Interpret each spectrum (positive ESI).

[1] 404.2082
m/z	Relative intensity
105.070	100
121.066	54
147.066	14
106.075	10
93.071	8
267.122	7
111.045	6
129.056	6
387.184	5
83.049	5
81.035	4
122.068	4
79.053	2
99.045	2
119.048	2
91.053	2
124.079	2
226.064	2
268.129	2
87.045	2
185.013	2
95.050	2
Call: Likely formula C22H26O6 ([M+NH4]+, ion C22H30NO6+). Observed at 242 s.
Possible structures for C22H26O6 [M+NH4]+ (probability): 47% Cc1ccc(C2OC3COC(c4ccc(C)cc4)OC3C(C(O)CO)O2)cc1; 9% Cc1ccc(C2OCC(C(O)C(O)C3COC(c4ccc(C)cc4)O3)O2)cc1; 4% Cc1ccccc1C1OC2COC(c3ccccc3C)OC2C(C(O)CO)O1; 3% Cc1ccc(C2OCC(C3OC(c4ccc(C)cc4)OC3C(O)CO)O2)cc1; 37% none of these
Fragment ions: 81.035 C5H5O+; 83.049 C5H7O+; 93.071 C7H9+; 105.070 C8H9+; 111.045 C6H7O2+; 121.066 C8H9O+; 129.056 C6H9O3+; 147.066 C6H11O4+; 387.184 C22H27O6+ (NH3 lost)

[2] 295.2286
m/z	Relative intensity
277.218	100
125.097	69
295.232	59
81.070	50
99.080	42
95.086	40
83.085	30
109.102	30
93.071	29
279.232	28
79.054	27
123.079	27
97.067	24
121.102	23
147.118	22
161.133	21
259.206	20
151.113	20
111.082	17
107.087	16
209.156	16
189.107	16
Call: Tentative: FA 18:3;O (C18H30O3, [M+H]+). Observed at 272 s.
Fragment ions: 79.054 C6H7+; 81.070 C6H9+; 83.085 C6H11+; 93.071 C7H9+; 95.086 C7H11+; 107.087 C8H11+ (C10H20O3 lost); 109.102 C8H13+ (C10H18O3 lost); 111.082 C7H11O+ (C11H20O2 lost); 121.102 C9H13+ (C9H18O3 lost); 125.097 C8H13O+ (C10H18O2 lost); 147.118 C11H15+ (C7H16O3 lost); 151.113 C10H15O+ (C8H16O2 lost); 161.133 C12H17+ (C6H14O3 lost); 259.206 C18H27O+ (2 H2O lost); 277.218 C18H29O2+ (H2O lost)

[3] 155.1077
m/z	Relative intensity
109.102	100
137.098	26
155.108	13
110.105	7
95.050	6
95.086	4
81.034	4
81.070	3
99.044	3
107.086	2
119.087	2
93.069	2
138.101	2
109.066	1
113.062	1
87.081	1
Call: Ion formula C9H15O2+; adduct and structure open. Observed at 227 s.
Fragment ions: 95.050 C6H7O+ (C3H8O lost); 95.086 C7H11+ (C2H4O2 lost); 109.102 C8H13+ (CH2O2 lost); 137.098 C9H13O+ (H2O lost); 155.108 precursor

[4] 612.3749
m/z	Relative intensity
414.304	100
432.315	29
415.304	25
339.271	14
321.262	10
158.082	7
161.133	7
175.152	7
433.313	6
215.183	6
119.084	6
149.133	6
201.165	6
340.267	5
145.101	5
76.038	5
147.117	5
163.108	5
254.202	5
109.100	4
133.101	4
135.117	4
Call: Likely formula C32H53NO10 ([M+H]+, ion C32H54NO10+). Observed at 217 s.
Possible structures for C32H53NO10 [M+H]+ (probability): 11% CC(CCC(=O)NCC(=O)O)C1CCC2C3C(O)CC4CC(OC5OC(CO)C(O)C(O)C5O)CCC4(C)C3CCC12C (in silico); 6% CC(CCC(=O)NCC(=O)O)C1CCC2C3CCC4CC(OC5OC(CO)C(O)C(O)C5O)CCC4(C)C3CC(O)C12C; 83% none of these
Fragment ions: 135.117 C10H15+; 145.101 C11H13+; 149.133 C11H17+; 158.082 C7H12NO3+; 161.133 C12H17+; 201.165 C15H21+; 339.271 C24H35O+; 414.304 C26H40NO3+ (C6H14O7 lost); 415.304 C30H39O+ (C2H15NO9 lost); 432.315 C26H42NO4+ (C6H12O6 lost); 433.313 C30H41O2+ (C2H13NO8 lost)

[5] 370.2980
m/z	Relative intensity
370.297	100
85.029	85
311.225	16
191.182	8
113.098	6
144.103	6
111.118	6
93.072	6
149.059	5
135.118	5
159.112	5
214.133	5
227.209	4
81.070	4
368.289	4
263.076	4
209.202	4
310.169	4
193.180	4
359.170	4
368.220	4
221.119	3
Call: Fragments are those of a acylcarnitine. Mass fits CAR 14:1, C21H39NO4, as [M+H]+. Observed at 264 s.
Fragment ions: 81.070 C6H9+; 85.029 C4H5O2+; 111.118 C8H15+; 135.118 C10H15+; 144.103 C7H14NO2+; 311.225 C18H31O4+ (C3H9N lost); 370.297 precursor

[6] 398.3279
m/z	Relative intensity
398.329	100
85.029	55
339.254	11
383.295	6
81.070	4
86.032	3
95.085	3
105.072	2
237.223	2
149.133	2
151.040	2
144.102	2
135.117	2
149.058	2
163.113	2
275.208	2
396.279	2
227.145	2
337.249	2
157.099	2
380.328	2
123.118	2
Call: Level 3: CAR 16:1 | C23H43NO4 | [M+H]+. Observed at 296 s.
Fragment ions: 81.070 C6H9+; 85.029 C4H5O2+; 95.085 C7H11+; 237.223 C16H29O+ (C7H15NO3 lost); 339.254 C20H35O4+ (C3H9N lost); 398.329 precursor

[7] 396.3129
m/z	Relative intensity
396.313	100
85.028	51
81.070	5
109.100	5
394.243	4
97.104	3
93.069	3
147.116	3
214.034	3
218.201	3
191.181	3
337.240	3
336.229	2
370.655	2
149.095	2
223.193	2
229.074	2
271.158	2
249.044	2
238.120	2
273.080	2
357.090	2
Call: Ion formula C23H42NO4+; adduct and structure open. Class: Fatty Acyls. Observed at 279 s.
Fragment ions: 81.070 C6H9+; 85.028 C4H5O2+; 191.181 C14H23+; 337.240 C20H33O4+ (C3H9N lost); 396.313 precursor

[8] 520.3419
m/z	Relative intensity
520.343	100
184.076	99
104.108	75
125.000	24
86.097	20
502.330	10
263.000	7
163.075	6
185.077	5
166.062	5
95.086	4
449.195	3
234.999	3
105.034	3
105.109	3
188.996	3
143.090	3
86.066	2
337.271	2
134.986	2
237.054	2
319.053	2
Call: Level 3: LPC 18:2 | C26H50NO7P | [M+H]+. Observed at 297 s.
Fragment ions: 86.097 C5H12N+; 104.108 C5H14NO+; 125.000 C2H6O4P+; 184.076 C12H10NO+; 502.330 C26H49NO6P+ (H2O lost); 520.343 precursor

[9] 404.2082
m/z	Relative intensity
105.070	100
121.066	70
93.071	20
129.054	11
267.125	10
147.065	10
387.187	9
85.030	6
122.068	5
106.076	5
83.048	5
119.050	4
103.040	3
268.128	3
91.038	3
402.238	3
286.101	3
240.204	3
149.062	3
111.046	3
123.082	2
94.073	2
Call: Likely formula C22H26O6 ([M+NH4]+, ion C22H30NO6+). Observed at 242 s.
Possible structures for C22H26O6 [M+NH4]+ (probability): 47% Cc1ccc(C2OC3COC(c4ccc(C)cc4)OC3C(C(O)CO)O2)cc1; 9% Cc1ccc(C2OCC(C(O)C(O)C3COC(c4ccc(C)cc4)O3)O2)cc1; 4% Cc1ccccc1C1OC2COC(c3ccccc3C)OC2C(C(O)CO)O1; 3% Cc1ccc(C2OCC(C3OC(c4ccc(C)cc4)OC3C(O)CO)O2)cc1; 37% none of these
Fragment ions: 93.071 C7H9+; 105.070 C8H9+; 121.066 C8H9O+; 147.065 C6H11O4+; 267.125 C14H19O5+ (C8H11NO lost)

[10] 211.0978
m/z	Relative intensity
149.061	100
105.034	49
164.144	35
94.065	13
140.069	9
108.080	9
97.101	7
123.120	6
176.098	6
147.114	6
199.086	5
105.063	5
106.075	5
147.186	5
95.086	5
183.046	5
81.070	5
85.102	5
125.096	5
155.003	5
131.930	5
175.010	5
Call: Ion formula C11H15O4+; adduct and structure open. Observed at 261 s.
Possible structures for C11H14O4 [M+H]+ (probability): 19% 2-(2-Hydroxyethoxy)ethyl benzoate, O=C(OCCOCCO)c1ccccc1; 81% none of these
Fragment ions: 81.070 C6H9+ (C5H6O4 lost); 95.086 C7H11+ (C4H4O4 lost); 105.034 C7H5O+ (C4H10O3 lost); 125.096 C8H13O+ (C3H2O3 lost); 149.061 C9H9O2+ (C2H6O2 lost)

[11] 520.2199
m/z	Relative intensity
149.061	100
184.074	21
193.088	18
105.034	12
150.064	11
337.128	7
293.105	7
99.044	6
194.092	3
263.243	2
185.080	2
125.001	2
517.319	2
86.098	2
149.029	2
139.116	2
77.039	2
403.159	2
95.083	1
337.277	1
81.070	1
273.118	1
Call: Likely formula C26H30O10 ([M+NH4]+, ion C26H34NO10+). Observed at 290 s.
Possible structures for C26H30O10 [M+NH4]+ (probability): 23% O=C(CCC(=O)OCCOCCOC(=O)c1ccccc1)OCCOCCOC(=O)c1ccccc1 (in silico); 77% none of these
Fragment ions: 99.044 C5H7O2+; 105.034 C7H5O+; 149.061 C9H9O2+; 184.074 C9H12O4+•; 193.088 C11H13O3+; 293.105 C15H17O6+

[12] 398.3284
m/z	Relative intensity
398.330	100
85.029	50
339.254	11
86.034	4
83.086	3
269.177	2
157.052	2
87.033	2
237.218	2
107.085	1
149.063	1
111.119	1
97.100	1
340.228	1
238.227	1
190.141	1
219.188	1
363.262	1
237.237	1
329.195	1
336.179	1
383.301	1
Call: Ion formula C23H44NO4+; adduct and structure open. Observed at 297 s.
Fragment ions: 83.086 C6H11+; 85.029 C4H5O2+; 269.177 C15H25O4+ (C8H19N lost); 339.254 C20H35O4+ (C3H9N lost); 398.330 precursor

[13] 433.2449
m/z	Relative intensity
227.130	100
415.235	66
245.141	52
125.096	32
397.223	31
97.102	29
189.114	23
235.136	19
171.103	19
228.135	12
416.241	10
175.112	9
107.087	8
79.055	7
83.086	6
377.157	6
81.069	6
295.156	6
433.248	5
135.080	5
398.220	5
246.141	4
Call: Tentative composition C21H37O9+. Observed at 218 s.
Fragment ions: 79.055 C6H7+; 83.086 C6H11+; 97.102 C7H13+; 107.087 C8H11+; 125.096 C8H13O+; 171.103 C9H15O3+; 175.112 C12H15O+; 189.114 C9H17O4+; 227.130 C12H19O4+; 245.141 C12H21O5+ (C9H16O4 lost); 397.223 C21H33O7+ (2 H2O lost); 415.235 C21H35O8+ (H2O lost); 433.248 precursor

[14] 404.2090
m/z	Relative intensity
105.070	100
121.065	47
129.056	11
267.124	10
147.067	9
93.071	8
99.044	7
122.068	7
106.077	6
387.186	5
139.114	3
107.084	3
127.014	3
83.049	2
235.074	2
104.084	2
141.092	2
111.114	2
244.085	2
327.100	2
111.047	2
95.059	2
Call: Likely formula C22H26O6 ([M+NH4]+, ion C22H30NO6+). Observed at 244 s.
Possible structures for C22H26O6 [M+NH4]+ (probability): 47% Cc1ccc(C2OC3COC(c4ccc(C)cc4)OC3C(C(O)CO)O2)cc1; 9% Cc1ccc(C2OCC(C(O)C(O)C3COC(c4ccc(C)cc4)O3)O2)cc1; 4% Cc1ccccc1C1OC2COC(c3ccccc3C)OC2C(C(O)CO)O1; 3% Cc1ccc(C2OCC(C3OC(c4ccc(C)cc4)OC3C(O)CO)O2)cc1; 37% none of these
Fragment ions: 93.071 C7H9+; 99.044 C5H7O2+; 105.070 C8H9+; 121.065 C8H9O+; 147.067 C6H11O4+; 267.124 C14H19O5+ (C8H11NO lost)

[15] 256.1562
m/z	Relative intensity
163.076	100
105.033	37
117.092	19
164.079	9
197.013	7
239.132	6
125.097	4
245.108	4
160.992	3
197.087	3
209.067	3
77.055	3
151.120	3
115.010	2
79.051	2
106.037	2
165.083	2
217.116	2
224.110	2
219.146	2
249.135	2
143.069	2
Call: Likely formula C13H18O4 ([M+NH4]+, ion C13H22NO4+). Observed at 217 s.
Possible structures for C13H18O4 [M+NH4]+ (probability): 28% 1-(2-hydroxypropoxy)propan-2-yl benzoate, CC(O)COCC(C)OC(=O)c1ccccc1; 9% 1-(1-hydroxypropan-2-yloxy)propan-2-yl benzoate, CC(CO)OCC(C)OC(=O)c1ccccc1; 7% 2-(2-hydroxypropoxy)propyl benzoate, CC(O)COC(C)COC(=O)c1ccccc1; 3% 2-(1-hydroxypropan-2-yloxy)propyl benzoate, CC(CO)OC(C)COC(=O)c1ccccc1; 53% none of these
Fragment ions: 117.092 C6H13O2+ (C7H9NO2 lost); 163.076 C10H11O2+ (C3H11NO2 lost)

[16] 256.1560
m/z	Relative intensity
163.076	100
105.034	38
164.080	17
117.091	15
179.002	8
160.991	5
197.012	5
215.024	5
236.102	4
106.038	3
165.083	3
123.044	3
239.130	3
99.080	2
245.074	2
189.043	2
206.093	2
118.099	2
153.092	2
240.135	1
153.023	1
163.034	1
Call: Likely formula C13H18O4 ([M+NH4]+, ion C13H22NO4+). Observed at 216 s.
Possible structures for C13H18O4 [M+NH4]+ (probability): 28% 1-(2-hydroxypropoxy)propan-2-yl benzoate, CC(O)COCC(C)OC(=O)c1ccccc1; 9% 1-(1-hydroxypropan-2-yloxy)propan-2-yl benzoate, CC(CO)OCC(C)OC(=O)c1ccccc1; 7% 2-(2-hydroxypropoxy)propyl benzoate, CC(O)COC(C)COC(=O)c1ccccc1; 3% 2-(1-hydroxypropan-2-yloxy)propyl benzoate, CC(CO)OC(C)COC(=O)c1ccccc1; 53% none of these
Fragment ions: 105.034 C7H5O+ (C6H17NO3 lost); 117.091 C6H13O2+ (C7H9NO2 lost); 163.076 C10H11O2+ (C3H11NO2 lost)

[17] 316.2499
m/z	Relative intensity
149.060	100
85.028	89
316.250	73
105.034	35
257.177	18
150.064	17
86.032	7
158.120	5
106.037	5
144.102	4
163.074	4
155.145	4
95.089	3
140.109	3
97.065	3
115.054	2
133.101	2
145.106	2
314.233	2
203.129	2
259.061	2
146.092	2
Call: CAR 10:0, C17H33NO4, [M+H]+; acylcarnitine by its class-specific fragments. The spectrum gives chain length, not branching or attachment site. Observed at 219 s.
Fragment ions: 85.028 C4H5O2+; 105.034 C7H5O+; 144.102 C7H14NO2+ (C10H20O2 lost); 149.060 C9H9O2+ (C8H25NO2 lost); 257.177 C14H25O4+ (C3H9N lost); 316.250 precursor

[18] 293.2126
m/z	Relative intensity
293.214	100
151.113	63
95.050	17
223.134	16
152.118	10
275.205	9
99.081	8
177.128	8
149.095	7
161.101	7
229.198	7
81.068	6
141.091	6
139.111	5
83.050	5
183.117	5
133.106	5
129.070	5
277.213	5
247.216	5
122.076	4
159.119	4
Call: Ion formula C18H29O3+; adduct and structure open. Observed at 295 s.
Possible structures for C18H28O3 [M+H]+ (probability): 9% 12,13(S)-EOTrE, CCC=CCC1OC1=CC=CCCCCCCCC(=O)O; 7% Mueggelone, CCC=CCC1OC1C=CC1CCCCCCCC(=O)O1; 84% none of these
Fragment ions: 83.050 C5H7O+; 95.050 C6H7O+ (C12H22O2 lost); 99.081 C6H11O+ (C12H18O2 lost); 129.070 C10H9+ (C8H20O3 lost); 141.091 C8H13O2+ (C10H16O lost); 151.113 C10H15O+ (C8H14O2 lost); 159.119 C12H15+ (C6H14O3 lost); 177.128 C12H17O+ (C6H12O2 lost); 223.134 C13H19O3+ (C5H10 lost); 293.214 precursor

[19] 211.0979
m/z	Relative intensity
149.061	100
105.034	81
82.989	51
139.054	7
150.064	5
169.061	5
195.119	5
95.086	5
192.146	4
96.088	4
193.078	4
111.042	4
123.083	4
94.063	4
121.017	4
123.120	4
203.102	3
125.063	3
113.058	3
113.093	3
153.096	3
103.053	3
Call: Likely formula C11H14O4 ([M+H]+, ion C11H15O4+). Observed at 232 s.
Possible structures for C11H14O4 [M+H]+ (probability): 39% 2-(2-Hydroxyethoxy)ethyl benzoate, O=C(OCCOCCO)c1ccccc1; 5% 2-(methoxymethoxy)ethyl benzoate, COCOCCOC(=O)c1ccccc1; 56% none of these
Fragment ions: 95.086 C7H11+ (C4H4O4 lost); 105.034 C7H5O+ (C4H10O3 lost); 139.054 C11H7+ (H8O4 lost); 149.061 C9H9O2+ (C2H6O2 lost)

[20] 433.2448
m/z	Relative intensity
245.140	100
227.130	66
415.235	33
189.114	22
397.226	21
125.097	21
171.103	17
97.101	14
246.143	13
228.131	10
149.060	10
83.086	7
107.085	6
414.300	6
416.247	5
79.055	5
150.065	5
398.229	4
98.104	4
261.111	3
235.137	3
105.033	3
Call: Tentative composition C21H37O9+. Observed at 217 s.
Fragment ions: 79.055 C6H7+; 83.086 C6H11+; 97.101 C7H13+; 125.097 C8H13O+; 149.060 C9H9O2+; 171.103 C9H15O3+; 189.114 C9H17O4+; 227.130 C12H19O4+; 245.140 C12H21O5+ (C9H16O4 lost); 415.235 C21H35O8+ (H2O lost)

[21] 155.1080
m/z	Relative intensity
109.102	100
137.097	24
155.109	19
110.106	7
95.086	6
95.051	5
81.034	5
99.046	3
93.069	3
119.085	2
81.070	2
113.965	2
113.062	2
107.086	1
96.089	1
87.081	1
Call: Likely formula C9H14O2 ([M+H]+, ion C9H15O2+). Observed at 228 s.
Possible structures for C9H14O2 [M+H]+ (probability): 43% 2-nonen-4-olide, CCCCCC1C=CC(=O)O1; 5% 2-butan-2-yl-2,3-dihydropyran-6-one, CCC(C)C1CC=CC(=O)O1; 3% 2-butyl-3-methyl-2H-furan-5-one, CCCCC1OC(=O)C=C1C; 49% none of these
Fragment ions: 81.034 C5H5O+ (C4H10O lost); 95.086 C7H11+ (C2H4O2 lost); 109.102 C8H13+ (CH2O2 lost); 137.097 C9H13O+ (H2O lost); 155.109 precursor

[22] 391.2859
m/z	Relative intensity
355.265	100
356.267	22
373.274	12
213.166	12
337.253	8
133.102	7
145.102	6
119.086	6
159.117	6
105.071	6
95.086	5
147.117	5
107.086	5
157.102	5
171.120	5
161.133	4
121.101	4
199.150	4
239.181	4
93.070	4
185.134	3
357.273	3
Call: Ion formula C24H39O4+; adduct and structure open. Observed at 235 s.
Fragment ions: 95.086 C7H11+; 105.071 C8H9+; 107.086 C8H11+; 119.086 C9H11+; 121.101 C9H13+; 133.102 C10H13+; 145.102 C11H13+; 147.117 C11H15+; 157.102 C12H13+; 159.117 C12H15+; 161.133 C12H17+; 213.166 C16H21+ (C8H18O4 lost); 355.265 C24H35O2+ (2 H2O lost)

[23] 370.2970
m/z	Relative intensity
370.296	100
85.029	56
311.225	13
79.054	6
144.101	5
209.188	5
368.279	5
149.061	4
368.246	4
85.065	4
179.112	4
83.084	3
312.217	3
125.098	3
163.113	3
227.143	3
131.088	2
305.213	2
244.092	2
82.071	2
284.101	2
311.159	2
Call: Ion formula C21H40NO4+; adduct and structure open. Observed at 263 s.
Fragment ions: 79.054 C6H7+; 85.029 C4H5O2+; 85.065 C5H9O+; 149.061 C9H9O2+; 163.113 C11H15O+; 312.217 C17H30NO4+ (C4H10 lost); 370.296 precursor

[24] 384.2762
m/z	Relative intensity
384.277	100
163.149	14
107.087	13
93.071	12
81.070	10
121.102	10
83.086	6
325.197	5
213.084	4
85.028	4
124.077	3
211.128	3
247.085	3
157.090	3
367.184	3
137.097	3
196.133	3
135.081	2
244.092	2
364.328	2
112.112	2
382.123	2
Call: Ion formula C21H38NO5+; adduct and structure open. Observed at 225 s.
Fragment ions: 81.070 C6H9+; 83.086 C6H11+; 85.028 C4H5O2+; 93.071 C7H9+; 107.087 C8H11+; 112.112 C7H14N+; 121.102 C9H13+; 124.077 C7H10NO+; 135.081 C9H11O+; 137.097 C9H13O+; 157.090 C11H11N+•; 163.149 C12H19+; 196.133 C11H18NO2+ (C10H20O3 lost); 384.277 precursor

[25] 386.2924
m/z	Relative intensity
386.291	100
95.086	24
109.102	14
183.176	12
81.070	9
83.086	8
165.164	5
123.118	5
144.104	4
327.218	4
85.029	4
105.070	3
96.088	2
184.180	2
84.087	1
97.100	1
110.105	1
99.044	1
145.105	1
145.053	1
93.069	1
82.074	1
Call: Ion formula C21H40NO5+; adduct and structure open. Observed at 238 s.
Fragment ions: 81.070 C6H9+; 83.086 C6H11+; 85.029 C4H5O2+; 95.086 C7H11+; 105.070 C8H9+; 109.102 C8H13+; 123.118 C9H15+; 165.164 C12H21+; 183.176 C12H23O+; 327.218 C18H31O5+ (C3H9N lost); 386.291 precursor

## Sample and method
Species: Homo sapiens
Mass spectrometer: maXis
Clinical group: vaginal birth
Extract: 90% EtOH
Material: stool
Treatment: antibiotic use within <6 months
Data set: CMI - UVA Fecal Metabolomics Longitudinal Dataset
